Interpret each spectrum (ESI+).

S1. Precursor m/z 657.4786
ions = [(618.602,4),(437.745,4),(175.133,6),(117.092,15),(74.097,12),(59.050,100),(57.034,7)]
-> PPG (11), CC(O)COC(C)COC(C)COC(C)COC(C)COC(C)COC(C)COC(C)COC(C)COC(C)COC(C)CO; C33H68O12, [M+H]+. No standard was run. Likely class: Organooxygen compounds. tR 8.9 min.
Chance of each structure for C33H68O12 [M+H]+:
PPG (11), CC(O)COC(C)COC(C)COC(C)COC(C)COC(C)COC(C)COC(C)COC(C)COC(C)COC(C)CO, p=0.96
other, p=0.04
Peak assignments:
m/z 57.034 C3H5O+
m/z 59.050 C3H7O+
m/z 117.092 C6H13O2+
m/z 175.133 C9H19O3+

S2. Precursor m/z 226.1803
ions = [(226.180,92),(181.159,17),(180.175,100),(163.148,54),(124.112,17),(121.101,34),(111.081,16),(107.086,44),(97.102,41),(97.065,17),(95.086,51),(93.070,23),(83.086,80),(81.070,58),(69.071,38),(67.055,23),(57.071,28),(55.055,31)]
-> Composition C13H24NO2+; not identified further. tR 8.4 min.
Chance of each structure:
13-amino-13-oxotridecanoic acid, NC(=O)CCCCCCCCCCCC(=O)O as [M+H-H2O]+ (in silico), p=0.09
azacyclotetradecane-2,14-dione, O=C1CCCCCCCCCCCC(=O)N1 as [M+H]+, p=0.03
12-(methylamino)-12-oxododecanoic acid, CNC(=O)CCCCCCCCCCC(=O)O as [M+H-H2O]+, p=0.03
other, p=0.85
Peak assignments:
m/z 55.055 C4H7+
m/z 57.071 C4H9+
m/z 67.055 C5H7+
m/z 69.071 C5H9+
m/z 81.070 C6H9+
m/z 83.086 C6H11+
m/z 93.070 C7H9+
m/z 95.086 C7H11+
m/z 97.065 C6H9O+
m/z 97.102 C7H13+
m/z 107.086 C8H11+
m/z 111.081 C7H11O+
m/z 121.101 C9H13+
m/z 124.112 C8H14N+
m/z 163.148 C12H19+
m/z 180.175 C12H22N+
m/z 181.159 C12H21O+
m/z 226.180 C13H24NO2+ (precursor)

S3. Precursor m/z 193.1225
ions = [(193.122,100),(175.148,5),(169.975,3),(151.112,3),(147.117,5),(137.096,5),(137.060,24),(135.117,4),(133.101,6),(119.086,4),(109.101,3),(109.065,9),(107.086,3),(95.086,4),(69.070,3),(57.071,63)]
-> Likely formula C12H16O2 ([M+H]+, ion C12H17O2+). Likely class: Benzene and substituted derivatives. tR 8.6 min.
Chance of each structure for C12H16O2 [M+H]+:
3-tert-butyl-4-methoxybenzaldehyde, COc1ccc(C=O)cc1C(C)(C)C, p=0.10
5-tert-butyl-2-methoxybenzaldehyde, COc1ccc(C(C)(C)C)cc1C=O, p=0.05
other, p=0.85
Peak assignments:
m/z 57.071 C4H9+
m/z 69.070 C5H9+
m/z 95.086 C7H11+
m/z 107.086 C8H11+
m/z 109.065 C7H9O+
m/z 109.101 C8H13+
m/z 119.086 C9H11+
m/z 133.101 C10H13+
m/z 135.117 C10H15+
m/z 137.060 C8H9O2+
m/z 137.096 C9H13O+
m/z 147.117 C11H15+
m/z 151.112 C10H15O+
m/z 193.122 C12H17O2+ (precursor)

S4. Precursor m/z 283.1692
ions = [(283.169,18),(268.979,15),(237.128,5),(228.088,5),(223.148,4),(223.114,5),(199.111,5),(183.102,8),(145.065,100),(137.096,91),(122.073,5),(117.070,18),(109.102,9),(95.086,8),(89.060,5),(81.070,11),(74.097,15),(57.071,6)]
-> Likely formula C19H22O2 ([M+H]+, ion C19H23O2+). tR 9.2 min.
Peak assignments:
m/z 57.071 C4H9+
m/z 81.070 C6H9+
m/z 95.086 C7H11+
m/z 109.102 C8H13+
m/z 117.070 C9H9+
m/z 137.096 C9H13O+
m/z 145.065 C10H9O+
m/z 223.148 C17H19+
m/z 237.128 C17H17O+
m/z 283.169 C19H23O2+ (precursor)

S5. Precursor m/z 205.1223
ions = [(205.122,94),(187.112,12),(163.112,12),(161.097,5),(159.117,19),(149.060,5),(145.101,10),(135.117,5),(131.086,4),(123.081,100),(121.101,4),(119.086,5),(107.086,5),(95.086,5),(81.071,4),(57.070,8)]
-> Composition C13H17O2+; not identified further. tR 9.0 min.
Peak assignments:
m/z 57.070 C4H9+
m/z 81.071 C6H9+
m/z 95.086 C7H11+
m/z 107.086 C8H11+
m/z 119.086 C9H11+
m/z 121.101 C9H13+
m/z 123.081 C8H11O+
m/z 131.086 C10H11+
m/z 135.117 C10H15+
m/z 145.101 C11H13+
m/z 149.060 C9H9O2+
m/z 159.117 C12H15+
m/z 161.097 C11H13O+
m/z 163.112 C11H15O+
m/z 187.112 C13H15O+
m/z 205.122 C13H17O2+ (precursor)

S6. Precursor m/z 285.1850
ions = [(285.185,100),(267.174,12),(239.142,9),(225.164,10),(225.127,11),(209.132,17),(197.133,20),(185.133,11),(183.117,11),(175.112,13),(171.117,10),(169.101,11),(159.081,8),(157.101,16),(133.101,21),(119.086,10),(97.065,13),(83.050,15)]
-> Composition C19H25O2+; not identified further. tR 8.4 min.
Chance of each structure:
Androsta-4,6-diene-3,17-dione, CC12CCC3C(C=CC4=CC(=O)CCC43C)C1CCC2=O as [M+H]+, p=0.25
6beta-hydroxyandrost-4-ene-3,17-dione, CC12CCC3C(CC(O)C4=CC(=O)CCC43C)C1CCC2=O as [M+H-H2O]+, p=0.04
CC12CCC3C4(C)CCC(=O)C=C4CCC3(O)C1CCC2=O as [M+H-H2O]+, p=0.03
other, p=0.68
Peak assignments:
m/z 83.050 C5H7O+
m/z 97.065 C6H9O+
m/z 119.086 C9H11+
m/z 133.101 C10H13+
m/z 157.101 C12H13+
m/z 159.081 C11H11O+
m/z 169.101 C13H13+
m/z 171.117 C13H15+
m/z 175.112 C12H15O+
m/z 183.117 C14H15+
m/z 185.133 C14H17+
m/z 197.133 C15H17+
m/z 209.132 C16H17+
m/z 225.164 C17H21+
m/z 267.174 C19H23O+
m/z 285.185 C19H25O2+ (precursor)

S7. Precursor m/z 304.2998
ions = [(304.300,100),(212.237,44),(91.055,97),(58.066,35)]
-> [M]+ of C21H38N: Benzododecinium, CCCCCCCCCCCC[N+](C)(C)Cc1ccccc1, or an isomer much like it. Likely class: Benzene and substituted derivatives. tR 8.9 min.
Chance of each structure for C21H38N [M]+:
Benzododecinium, CCCCCCCCCCCC[N+](C)(C)Cc1ccccc1, p=0.97
other, p=0.03
Peak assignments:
m/z 58.066 C3H8N+
m/z 91.055 C7H7+
m/z 212.237 C14H30N+
m/z 304.300 C21H38N+ (precursor)

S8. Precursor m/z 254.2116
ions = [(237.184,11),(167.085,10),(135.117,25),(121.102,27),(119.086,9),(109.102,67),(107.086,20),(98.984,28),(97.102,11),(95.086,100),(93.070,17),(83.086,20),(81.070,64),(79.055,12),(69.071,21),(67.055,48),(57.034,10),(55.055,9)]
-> Composition C15H28NO2+; not identified further. tR 8.7 min.
Peak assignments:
m/z 55.055 C4H7+
m/z 57.034 C3H5O+
m/z 67.055 C5H7+
m/z 69.071 C5H9+
m/z 79.055 C6H7+
m/z 81.070 C6H9+
m/z 83.086 C6H11+
m/z 93.070 C7H9+
m/z 95.086 C7H11+
m/z 97.102 C7H13+
m/z 107.086 C8H11+
m/z 109.102 C8H13+
m/z 119.086 C9H11+
m/z 121.102 C9H13+
m/z 135.117 C10H15+

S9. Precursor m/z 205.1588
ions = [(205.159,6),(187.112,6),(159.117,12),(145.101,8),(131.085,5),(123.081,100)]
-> Composition C14H21O+; not identified further. tR 8.9 min.
Peak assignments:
m/z 123.081 C8H11O+
m/z 131.085 C10H11+
m/z 145.101 C11H13+
m/z 159.117 C12H15+
m/z 205.159 C14H21O+ (precursor)

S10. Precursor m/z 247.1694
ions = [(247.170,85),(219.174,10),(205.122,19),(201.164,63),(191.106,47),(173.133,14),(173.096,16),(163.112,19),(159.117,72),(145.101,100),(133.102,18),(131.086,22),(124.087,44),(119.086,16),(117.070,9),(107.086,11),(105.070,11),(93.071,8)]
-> Composition C16H23O2+; not identified further. tR 8.9 min.
Peak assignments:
m/z 93.071 C7H9+
m/z 105.070 C8H9+
m/z 107.086 C8H11+
m/z 117.070 C9H9+
m/z 119.086 C9H11+
m/z 131.086 C10H11+
m/z 133.102 C10H13+
m/z 145.101 C11H13+
m/z 159.117 C12H15+
m/z 163.112 C11H15O+
m/z 173.096 C12H13O+
m/z 173.133 C13H17+
m/z 191.106 C12H15O2+
m/z 201.164 C15H21+
m/z 205.122 C13H17O2+
m/z 219.174 C15H23O+
m/z 247.170 C16H23O2+ (precursor)

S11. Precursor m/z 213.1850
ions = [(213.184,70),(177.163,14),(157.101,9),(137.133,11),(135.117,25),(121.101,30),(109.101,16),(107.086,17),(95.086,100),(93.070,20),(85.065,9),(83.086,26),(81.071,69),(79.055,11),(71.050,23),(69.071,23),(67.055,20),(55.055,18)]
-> Likely formula C13H24O2 ([M+H]+, ion C13H25O2+). tR 9.0 min.
Peak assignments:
m/z 55.055 C4H7+
m/z 67.055 C5H7+
m/z 69.071 C5H9+
m/z 71.050 C4H7O+
m/z 79.055 C6H7+
m/z 81.071 C6H9+
m/z 83.086 C6H11+
m/z 85.065 C5H9O+
m/z 93.070 C7H9+
m/z 95.086 C7H11+
m/z 107.086 C8H11+
m/z 109.101 C8H13+
m/z 135.117 C10H15+
m/z 137.133 C10H17+
m/z 177.163 C13H21+
m/z 213.184 C13H25O2+ (precursor)

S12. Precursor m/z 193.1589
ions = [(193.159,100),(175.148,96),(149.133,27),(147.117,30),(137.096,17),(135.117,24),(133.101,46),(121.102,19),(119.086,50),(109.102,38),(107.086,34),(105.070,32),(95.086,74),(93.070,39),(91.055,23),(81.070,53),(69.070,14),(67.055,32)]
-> Level 3: related to the [M+H-2H2O]+ ion of 12-Hydroxy lauric acid, O=C(O)CCCCCCCCCCCO, with +C (+12.0000 Da). Ion formula C13H21O+. tR 8.7 min.
Peak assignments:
m/z 67.055 C5H7+
m/z 69.070 C5H9+
m/z 81.070 C6H9+
m/z 91.055 C7H7+
m/z 93.070 C7H9+
m/z 95.086 C7H11+
m/z 105.070 C8H9+
m/z 107.086 C8H11+
m/z 109.102 C8H13+
m/z 119.086 C9H11+
m/z 121.102 C9H13+
m/z 133.101 C10H13+
m/z 135.117 C10H15+
m/z 137.096 C9H13O+
m/z 147.117 C11H15+
m/z 149.133 C11H17+
m/z 175.148 C13H19+
m/z 193.159 C13H21O+ (precursor)

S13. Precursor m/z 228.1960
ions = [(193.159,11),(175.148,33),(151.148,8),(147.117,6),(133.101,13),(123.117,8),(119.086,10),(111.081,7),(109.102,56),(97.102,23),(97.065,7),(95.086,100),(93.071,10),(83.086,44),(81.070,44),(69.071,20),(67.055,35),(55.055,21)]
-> Composition C13H26NO2+; not identified further. Likely class: Fatty Acyls. tR 8.7 min.
Peak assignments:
m/z 55.055 C4H7+
m/z 67.055 C5H7+
m/z 69.071 C5H9+
m/z 81.070 C6H9+
m/z 83.086 C6H11+
m/z 93.071 C7H9+
m/z 95.086 C7H11+
m/z 97.065 C6H9O+
m/z 97.102 C7H13+
m/z 109.102 C8H13+
m/z 111.081 C7H11O+
m/z 119.086 C9H11+
m/z 123.117 C9H15+
m/z 133.101 C10H13+
m/z 147.117 C11H15+
m/z 151.148 C11H19+
m/z 175.148 C13H19+
m/z 193.159 C13H21O+

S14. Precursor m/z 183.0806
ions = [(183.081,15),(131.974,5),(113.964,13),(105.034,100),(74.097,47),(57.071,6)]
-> Benzophenone, O=C(c1ccccc1)c1ccccc1; C13H10O, [M+H]+. No standard was run. Likely class: Benzene and substituted derivatives. tR 9.1 min.
Chance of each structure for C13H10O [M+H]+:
Benzophenone, O=C(c1ccccc1)c1ccccc1, p=0.96
other, p=0.04
Peak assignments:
m/z 105.034 C7H5O+ benzoyl
m/z 183.081 C13H11O+ (precursor)

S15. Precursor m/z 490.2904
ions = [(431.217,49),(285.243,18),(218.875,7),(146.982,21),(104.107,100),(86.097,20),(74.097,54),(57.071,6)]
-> C22H46NO7P, seen as [M+Na]+: LPC 14:0. (lysophosphatidylcholine). tR 9.2 min.
Peak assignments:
m/z 86.097 C5H12N+
m/z 104.107 C5H14NO+
m/z 146.982 C2H5NaO4P+
m/z 285.243 C17H33O3+

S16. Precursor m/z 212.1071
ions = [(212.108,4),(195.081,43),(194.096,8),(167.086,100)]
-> Composition C14H14NO+; not identified further. tR 8.5 min.
Peak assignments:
m/z 167.086 C13H11+
m/z 194.096 C14H12N+
m/z 195.081 C14H11O+
m/z 212.108 C14H14NO+ (precursor)

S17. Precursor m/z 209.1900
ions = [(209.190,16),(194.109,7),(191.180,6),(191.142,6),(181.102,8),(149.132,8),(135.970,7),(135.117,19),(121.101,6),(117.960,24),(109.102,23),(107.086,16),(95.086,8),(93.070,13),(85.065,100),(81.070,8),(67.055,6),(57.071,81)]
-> Composition C14H25O+; not identified further. tR 9.2 min.
Chance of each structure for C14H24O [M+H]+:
7,11-dimethyldodeca-6,10-dien-5-one, CCCCC(=O)C=C(C)CCC=C(C)C, p=0.21
2,6,10-trimethylundeca-5,9-dien-4-one, CC(C)=CCCC(C)=CC(=O)CC(C)C, p=0.03
other, p=0.76
Peak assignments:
m/z 57.071 C4H9+
m/z 67.055 C5H7+
m/z 81.070 C6H9+
m/z 85.065 C5H9O+
m/z 93.070 C7H9+
m/z 95.086 C7H11+
m/z 107.086 C8H11+
m/z 109.102 C8H13+
m/z 121.101 C9H13+
m/z 135.117 C10H15+
m/z 149.132 C11H17+
m/z 191.180 C14H23+
m/z 209.190 C14H25O+ (precursor)

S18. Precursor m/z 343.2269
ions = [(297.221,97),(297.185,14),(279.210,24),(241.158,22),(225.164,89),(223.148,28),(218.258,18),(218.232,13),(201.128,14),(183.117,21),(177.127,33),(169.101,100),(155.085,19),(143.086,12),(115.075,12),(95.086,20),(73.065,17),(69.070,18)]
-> Composition C22H31O3+; not identified further. tR 8.3 min.
Peak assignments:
m/z 69.070 C5H9+
m/z 73.065 C4H9O+
m/z 95.086 C7H11+
m/z 115.075 C6H11O2+
m/z 143.086 C11H11+
m/z 155.085 C12H11+
m/z 169.101 C13H13+
m/z 177.127 C12H17O+
m/z 183.117 C14H15+
m/z 201.128 C14H17O+
m/z 225.164 C17H21+

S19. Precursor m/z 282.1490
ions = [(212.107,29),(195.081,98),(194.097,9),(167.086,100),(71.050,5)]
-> Likely formula C18H19NO2 ([M+H]+, ion C18H20NO2+). tR 8.5 min.
Chance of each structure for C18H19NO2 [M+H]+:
CCCC(=O)NC(C(=O)c1ccccc1)c1ccccc1 (in silico), p=0.07
2-methyl-N-(2-oxo-1,2-diphenylethyl)propanamide, CC(C)C(=O)NC(C(=O)c1ccccc1)c1ccccc1, p=0.05
other, p=0.88
Peak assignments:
m/z 71.050 C4H7O+
m/z 167.086 C13H11+
m/z 194.097 C14H12N+
m/z 195.081 C14H11O+
m/z 212.107 C14H14NO+

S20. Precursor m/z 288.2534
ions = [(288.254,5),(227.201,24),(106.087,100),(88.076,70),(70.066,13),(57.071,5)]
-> Lauryl diethanolamide, C16H33NO3, [M+H]+, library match (level 2). SMILES CCCCCCCCCCCC(=O)N(CCO)CCO Chain isomers are possible. Compound class: Lipids and lipid-like molecules > Fatty Acyls. tR 9.2 min.
Peak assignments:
m/z 57.071 C4H9+
m/z 70.066 C4H8N+
m/z 88.076 C4H10NO+
m/z 106.087 C4H12NO2+
m/z 227.201 C14H27O2+
m/z 288.254 C16H34NO3+ (precursor)

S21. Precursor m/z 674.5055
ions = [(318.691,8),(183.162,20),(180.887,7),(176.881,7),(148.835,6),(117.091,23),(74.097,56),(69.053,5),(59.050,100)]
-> Composition C33H72NO12+; not identified further. Likely class: Organooxygen compounds. tR 9.0 min.
Peak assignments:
m/z 59.050 C3H7O+
m/z 117.091 C6H13O2+

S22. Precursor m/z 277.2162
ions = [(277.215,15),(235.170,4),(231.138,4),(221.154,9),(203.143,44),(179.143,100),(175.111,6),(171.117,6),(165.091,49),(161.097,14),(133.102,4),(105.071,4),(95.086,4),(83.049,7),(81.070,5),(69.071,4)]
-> Composition C18H29O2+; not identified further. tR 8.4 min.
Peak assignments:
m/z 69.071 C5H9+
m/z 81.070 C6H9+
m/z 83.049 C5H7O+
m/z 95.086 C7H11+
m/z 105.071 C8H9+
m/z 133.102 C10H13+
m/z 161.097 C11H13O+
m/z 165.091 C10H13O2+
m/z 175.111 C12H15O+
m/z 179.143 C12H19O+
m/z 203.143 C14H19O+
m/z 221.154 C14H21O2+
m/z 235.170 C15H23O2+
m/z 277.215 C18H29O2+ (precursor)

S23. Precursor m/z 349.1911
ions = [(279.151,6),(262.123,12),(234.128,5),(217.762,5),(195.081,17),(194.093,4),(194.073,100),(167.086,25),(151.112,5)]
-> Composition C22H25N2O2+; not identified further. tR 9.1 min.
Peak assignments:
m/z 151.112 C10H15O+
m/z 167.086 C13H11+
m/z 194.073 C14H10O+•
m/z 195.081 C14H11O+
m/z 234.128 C17H16N+
m/z 262.123 C18H16NO+
m/z 279.151 C18H19N2O+

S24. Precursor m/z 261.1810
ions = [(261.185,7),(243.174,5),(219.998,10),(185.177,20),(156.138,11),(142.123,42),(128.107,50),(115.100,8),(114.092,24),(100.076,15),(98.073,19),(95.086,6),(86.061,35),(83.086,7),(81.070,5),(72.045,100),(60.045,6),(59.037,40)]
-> Likely formula C12H24N2O4 ([M+H]+, ion C12H25N2O4+). tR 9.2 min.
Peak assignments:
m/z 60.045 C2H6NO+
m/z 72.045 C3H6NO+
m/z 81.070 C6H9+
m/z 83.086 C6H11+
m/z 86.061 C4H8NO+
m/z 95.086 C7H11+
m/z 100.076 C5H10NO+
m/z 114.092 C6H12NO+
m/z 128.107 C7H14NO+
m/z 142.123 C8H16NO+
m/z 156.138 C9H18NO+
m/z 261.185 C12H25N2O4+ (precursor)

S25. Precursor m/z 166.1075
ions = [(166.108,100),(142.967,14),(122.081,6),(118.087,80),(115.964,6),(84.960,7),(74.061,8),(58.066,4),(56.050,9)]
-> Composition C6H16NO4+; not identified further. tR 8.5 min.
Chance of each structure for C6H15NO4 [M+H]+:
2-hydroxy-N,N-bis(2-hydroxyethyl)ethanamine oxide, [O-][N+](CCO)(CCO)CCO, p=0.48
other, p=0.52
Peak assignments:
m/z 56.050 C3H6N+
m/z 58.066 C3H8N+
m/z 74.061 C3H8NO+
m/z 118.087 C5H12NO2+
m/z 122.081 C4H12NO3+
m/z 166.108 C6H16NO4+ (precursor)

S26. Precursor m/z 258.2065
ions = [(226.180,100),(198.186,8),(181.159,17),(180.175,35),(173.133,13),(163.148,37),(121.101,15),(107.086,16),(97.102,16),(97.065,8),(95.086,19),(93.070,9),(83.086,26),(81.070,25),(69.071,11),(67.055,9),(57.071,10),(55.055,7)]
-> Likely formula C14H27NO3 ([M+H]+, ion C14H28NO3+). Likely class: Fatty Acyls. tR 8.4 min.
Chance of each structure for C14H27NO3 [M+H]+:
COC(=O)CCCCCCCCCCCC(N)=O (in silico), p=0.09
14-amino-14-oxotetradecanoic acid, NC(=O)CCCCCCCCCCCCC(=O)O (in silico), p=0.03
other, p=0.88
Peak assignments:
m/z 55.055 C4H7+
m/z 57.071 C4H9+
m/z 67.055 C5H7+
m/z 69.071 C5H9+
m/z 81.070 C6H9+
m/z 83.086 C6H11+
m/z 93.070 C7H9+
m/z 95.086 C7H11+
m/z 97.065 C6H9O+
m/z 97.102 C7H13+
m/z 107.086 C8H11+
m/z 121.101 C9H13+
m/z 163.148 C12H19+
m/z 173.133 C13H17+
m/z 180.175 C12H22N+
m/z 181.159 C12H21O+
m/z 198.186 C12H24NO+
m/z 226.180 C13H24NO2+

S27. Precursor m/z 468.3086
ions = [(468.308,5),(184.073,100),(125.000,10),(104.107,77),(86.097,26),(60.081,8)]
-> Fragments are those of a lysophosphatidylcholine. Mass fits LPC 14:0, C22H46NO7P, as [M+H]+. Branching and the place of the chain on the backbone are not determined. tR 9.2 min.
Peak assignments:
m/z 60.081 C3H10N+
m/z 86.097 C5H12N+
m/z 104.107 C5H14NO+
m/z 125.000 C2H6O4P+
m/z 184.073 C5H15NO4P+
m/z 468.308 C22H47NO7P+ (precursor)

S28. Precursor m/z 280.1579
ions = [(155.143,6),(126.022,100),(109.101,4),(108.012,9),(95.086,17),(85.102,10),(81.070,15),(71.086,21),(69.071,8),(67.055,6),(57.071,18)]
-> Likely formula C12H25NO4S ([M+H]+, ion C12H26NO4S+). Likely class: Fatty Acyls. tR 8.8 min.
Peak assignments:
m/z 57.071 C4H9+
m/z 67.055 C5H7+
m/z 69.071 C5H9+
m/z 71.086 C5H11+
m/z 81.070 C6H9+
m/z 85.102 C6H13+
m/z 95.086 C7H11+
m/z 108.012 C2H6NO2S+
m/z 109.101 C8H13+
m/z 126.022 C2H8NO3S+
m/z 155.143 C10H19O+

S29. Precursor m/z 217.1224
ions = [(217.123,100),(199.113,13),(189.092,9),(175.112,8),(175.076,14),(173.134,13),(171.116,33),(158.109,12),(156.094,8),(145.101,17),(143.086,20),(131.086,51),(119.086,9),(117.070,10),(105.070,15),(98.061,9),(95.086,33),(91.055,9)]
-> Composition C14H17O2+; not identified further. tR 8.9 min.
Peak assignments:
m/z 91.055 C7H7+
m/z 95.086 C7H11+
m/z 105.070 C8H9+
m/z 117.070 C9H9+
m/z 119.086 C9H11+
m/z 131.086 C10H11+
m/z 143.086 C11H11+
m/z 145.101 C11H13+
m/z 156.094 C12H12+•
m/z 158.109 C12H14+•
m/z 171.116 C13H15+
m/z 173.134 C13H17+
m/z 175.076 C11H11O2+
m/z 175.112 C12H15O+
m/z 189.092 C12H13O2+
m/z 199.113 C14H15O+
m/z 217.123 C14H17O2+ (precursor)

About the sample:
Source given for the study: environmental samples
MS platform: Q Exactive HF
Preparation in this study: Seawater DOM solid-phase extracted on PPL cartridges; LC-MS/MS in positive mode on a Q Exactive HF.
Method: LC-MS/MS positive mode, Q Exactive HF
Setting: incubation experiment E2
Extract: PPL solid-phase extraction
Material: seawater dissolved organic matter
Title: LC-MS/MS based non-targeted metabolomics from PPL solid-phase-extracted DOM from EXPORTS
